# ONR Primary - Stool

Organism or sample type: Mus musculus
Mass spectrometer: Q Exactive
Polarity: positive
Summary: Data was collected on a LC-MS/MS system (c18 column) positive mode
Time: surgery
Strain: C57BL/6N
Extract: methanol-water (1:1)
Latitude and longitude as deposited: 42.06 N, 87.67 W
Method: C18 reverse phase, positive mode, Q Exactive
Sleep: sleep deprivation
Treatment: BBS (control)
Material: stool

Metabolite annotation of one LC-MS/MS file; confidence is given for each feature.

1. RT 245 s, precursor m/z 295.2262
main peaks (15-100%): 277.2158 [C18H29O2+ loss of H2O] 295.2266 [C18H31O3+ (precursor)] 81.0700 [C6H9+] 95.0854 [C7H11+] 93.0698 [C7H9+] 67.0546 [C5H7+] 151.1117 [C10H15O+] 107.0854 [C8H11+] 109.1013 [C8H13+] 71.0857 [C5H11+]
Annotation: The ion is C18H31O3+.

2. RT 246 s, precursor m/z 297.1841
main peaks (15-100%): 209.1323 [C16H17+ loss of C4H8O2] 297.1847 [C20H25O2+ (precursor)] 251.1790 [C19H23+ loss of CH2O2] 173.1323 [C13H17+] | other peaks (0-15%): 237.1268 [C17H17O+ loss of C3H8O] 111.0440 [C6H7O2+] 210.1357 147.1165 [C11H15+] 181.1010 [C14H13+] 113.0597 [C6H9O2+]
Annotation: Ion C20H25O2+, likely [M+H]+ of C20H24O2; structure open.
Possible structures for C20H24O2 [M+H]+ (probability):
  0.44 CC(C)c1ccc2c(c1)CCC1C3=C(CCC21C)C(=O)OC3
  0.56 none of these

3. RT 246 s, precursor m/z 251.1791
main peaks (15-100%): 251.1793 [C19H23+ (precursor)] 209.1323 [C16H17+ loss of C3H6] 167.0855 [C13H11+ loss of C6H12] | other peaks (0-15%): 208.1246 [C16H16+•] 210.1358 181.1008 [C14H13+ loss of C5H10] 194.1193 193.1010 [C15H13+ loss of C4H10] 81.0699 180.0932
Annotation: The ion is C19H23+.

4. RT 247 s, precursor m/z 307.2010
main peaks (15-100%): 182.1174 [C10H16NO2+] 122.0963 [C8H12N+] 247.1802 [C15H23N2O+ loss of C2H4O2] | other peaks (0-15%): 164.1069 [C10H14NO+] 126.0912 [C7H12NO+] 307.2010 [C17H27N2O3+ (precursor)] 183.1207 83.0856 [C6H11+] 55.0547 248.1833
Annotation: Best ion formula, uncertain: C17H27N2O3+.

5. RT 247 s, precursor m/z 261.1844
main peaks (15-100%): 215.1792 [C16H23+ loss of CH2O2] 261.1848 [C17H25O2+ (precursor)] 159.1170 [C12H15+] 133.1006 [C10H13+] 145.1011 [C11H13+] 91.0541 [C7H7+] 119.0854 [C9H11+] | other peaks (0-15%): 81.0700 [C6H9+] 105.0700 [C8H9+] 121.1010 [C9H13+]
Annotation: The ion is C17H25O2+.

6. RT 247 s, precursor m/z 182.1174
main peaks (15-100%): 122.0964 [C8H12N+ loss of C2H4O2] 182.1183 [C10H16NO2+ (precursor)] | other peaks (0-15%): 136.0756 [C8H10NO+ loss of C2H6O] 164.0704 164.1069 [C10H14NO+ loss of H2O] 123.0440 [C7H7O2+ loss of C3H9N] 121.1009 93.0700 123.0996 121.0654
Annotation: The ion is C10H16NO2+.

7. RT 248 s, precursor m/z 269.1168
main peaks (15-100%): 175.0755 [C11H11O2+ loss of C6H6O] 269.1159 [C17H17O3+ (precursor)] 251.1063 [C17H15O2+ loss of H2O] 121.0645 [C8H9O+] | other peaks (0-15%): 81.0699 [C6H9+] 109.1011 251.1790 95.0857 [C7H11+] 223.1480 159.1174
Annotation: The ion is C17H17O3+.

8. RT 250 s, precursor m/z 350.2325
main peaks (15-100%): 350.2332 [C20H32NO4+ (precursor)] 332.2216 [C20H30NO3+ loss of H2O] 264.1592 [C15H22NO3+ loss of C5H10O] | other peaks (0-15%): 314.2113 [C20H28NO2+ loss of 2 H2O] 150.0917 [C9H12NO+] 168.1017 [C9H14NO2+] 93.0704 [C7H9+] 121.1012 [C9H13+] 107.0856 [C8H11+] 119.0860
Annotation: The ion is C20H32NO4+.
